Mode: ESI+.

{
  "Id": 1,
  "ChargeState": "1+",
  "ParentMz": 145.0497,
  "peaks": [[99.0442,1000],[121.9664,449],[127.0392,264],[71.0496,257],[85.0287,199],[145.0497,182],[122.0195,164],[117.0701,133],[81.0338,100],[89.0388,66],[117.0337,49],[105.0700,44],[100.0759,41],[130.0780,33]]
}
Ion formula C6H9O4+; adduct and structure open. Elutes at 9.0 min.
Fragment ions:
71.0496 C4H7O+
81.0338 C5H5O+
85.0287 C4H5O2+
99.0442 C5H7O2+
127.0392 C6H7O3+
145.0497 C6H9O4+ (precursor)

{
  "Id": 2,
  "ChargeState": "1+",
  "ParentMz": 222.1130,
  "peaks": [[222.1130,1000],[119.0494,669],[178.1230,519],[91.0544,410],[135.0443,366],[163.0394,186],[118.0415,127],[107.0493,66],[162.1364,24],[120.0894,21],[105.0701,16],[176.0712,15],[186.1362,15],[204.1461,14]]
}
Ion formula C12H16NO3+; adduct and structure open. Elutes at 9.1 min.
Fragment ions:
91.0544 C7H7+
107.0493 C7H7O+
118.0415 C8H6O+•
119.0494 C8H7O+
135.0443 C8H7O2+
163.0394 C9H7O3+
178.1230 C11H16NO+
222.1130 C12H16NO3+ (precursor)

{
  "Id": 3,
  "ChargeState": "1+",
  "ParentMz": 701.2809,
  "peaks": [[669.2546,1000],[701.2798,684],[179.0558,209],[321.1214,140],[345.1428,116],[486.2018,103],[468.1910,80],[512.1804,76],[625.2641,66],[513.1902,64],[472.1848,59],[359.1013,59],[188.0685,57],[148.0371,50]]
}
Likely formula C35H42N4O10 ([M+Na]+, ion C35H42N4NaO10+). Elutes at 9.1 min.
Fragment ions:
148.0371 C6H7NNaO2+
188.0685 C9H11NNaO2+
472.1848 C25H27N3NaO5+
669.2546 C34H38N4NaO9+
701.2798 C35H42N4NaO10+ (precursor)
Chance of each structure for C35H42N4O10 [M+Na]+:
Hv-NCC-1, COC(=O)C1C(=O)c2c([nH]c(Cc3[nH]c(C=O)c(C)c3CCO)c2C)C1c1[nH]c(CC2NC(=O)C(C(O)CO)=C2C)c(C)c1CCC(=O)O 0.40
something else 0.60

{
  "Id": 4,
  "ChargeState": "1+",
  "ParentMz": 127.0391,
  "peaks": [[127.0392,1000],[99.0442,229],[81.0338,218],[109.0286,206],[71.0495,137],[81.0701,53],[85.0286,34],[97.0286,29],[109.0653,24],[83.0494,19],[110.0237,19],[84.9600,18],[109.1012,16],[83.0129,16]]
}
Ion formula C6H7O3+; adduct and structure open. Elutes at 9.2 min.
Fragment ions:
71.0495 C4H7O+
81.0338 C5H5O+
83.0129 C4H3O2+
83.0494 C5H7O+
85.0286 C4H5O2+
97.0286 C5H5O2+
99.0442 C5H7O2+
109.0286 C6H5O2+
127.0392 C6H7O3+ (precursor)

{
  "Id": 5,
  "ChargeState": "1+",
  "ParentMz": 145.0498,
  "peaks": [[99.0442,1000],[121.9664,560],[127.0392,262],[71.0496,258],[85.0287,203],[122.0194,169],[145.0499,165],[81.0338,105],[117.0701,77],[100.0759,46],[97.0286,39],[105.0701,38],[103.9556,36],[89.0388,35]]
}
Ion formula C6H9O4+; adduct and structure open. Elutes at 9.2 min.
Fragment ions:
71.0496 C4H7O+
81.0338 C5H5O+
85.0287 C4H5O2+
99.0442 C5H7O2+
127.0392 C6H7O3+
145.0499 C6H9O4+ (precursor)

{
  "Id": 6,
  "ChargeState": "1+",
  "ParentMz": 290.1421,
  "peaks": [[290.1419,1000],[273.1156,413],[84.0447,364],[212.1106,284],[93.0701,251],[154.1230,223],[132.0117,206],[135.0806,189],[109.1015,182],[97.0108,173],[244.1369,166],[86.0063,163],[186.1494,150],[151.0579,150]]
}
Likely formula C13H23NO4S ([M+H]+, ion C13H24NO4S+). Elutes at 9.2 min.
Fragment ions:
84.0447 C4H6NO+
86.0063 C3H4NS+
93.0701 C7H9+
97.0108 C5H5S+
109.1015 C8H13+
132.0117 C4H6NO2S+
135.0806 C9H11O+
151.0579 C9H11S+
154.1230 C9H16NO+
186.1494 C10H20NO2+
212.1106 C11H18NOS+
244.1369 C12H22NO2S+
273.1156 C13H21O4S+
290.1419 C13H24NO4S+ (precursor)
Chance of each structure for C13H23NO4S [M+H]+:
COC(=O)CCCCCCCC1NC(C(=O)O)CS1 (in silico) 0.19
something else 0.81

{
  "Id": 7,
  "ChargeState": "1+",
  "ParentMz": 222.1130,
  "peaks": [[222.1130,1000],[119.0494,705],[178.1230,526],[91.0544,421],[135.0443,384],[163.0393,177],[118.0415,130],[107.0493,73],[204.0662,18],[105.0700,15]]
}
Ion formula C12H16NO3+; adduct and structure open. Elutes at 9.2 min.
Fragment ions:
91.0544 C7H7+
107.0493 C7H7O+
118.0415 C8H6O+•
119.0494 C8H7O+
135.0443 C8H7O2+
163.0393 C9H7O3+
178.1230 C11H16NO+
222.1130 C12H16NO3+ (precursor)

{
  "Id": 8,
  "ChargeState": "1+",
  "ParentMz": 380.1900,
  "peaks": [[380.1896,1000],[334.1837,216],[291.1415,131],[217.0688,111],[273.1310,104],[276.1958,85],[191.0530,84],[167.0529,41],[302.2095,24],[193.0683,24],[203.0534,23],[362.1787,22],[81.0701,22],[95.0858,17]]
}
Likely formula C20H29NO4S ([M+H]+, ion C20H30NO4S+). Elutes at 9.3 min.
Fragment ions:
81.0701 C6H9+
95.0858 C7H11+
167.0529 C9H11OS+
191.0530 C11H11OS+
193.0683 C11H13OS+
203.0534 C12H11OS+
217.0688 C13H13OS+
273.1310 C17H21OS+
276.1958 C17H26NO2+
291.1415 C17H23O2S+
334.1837 C19H28NO2S+
362.1787 C20H28NO3S+
380.1896 C20H30NO4S+ (precursor)

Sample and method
Source: Solanum lycopersicum
Instrument: Q Exactive
Material: Mesocarp
Method: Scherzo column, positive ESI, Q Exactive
Extract: methanol-water (1:1)
Dataset: Tomato Endophyte Positive Mode
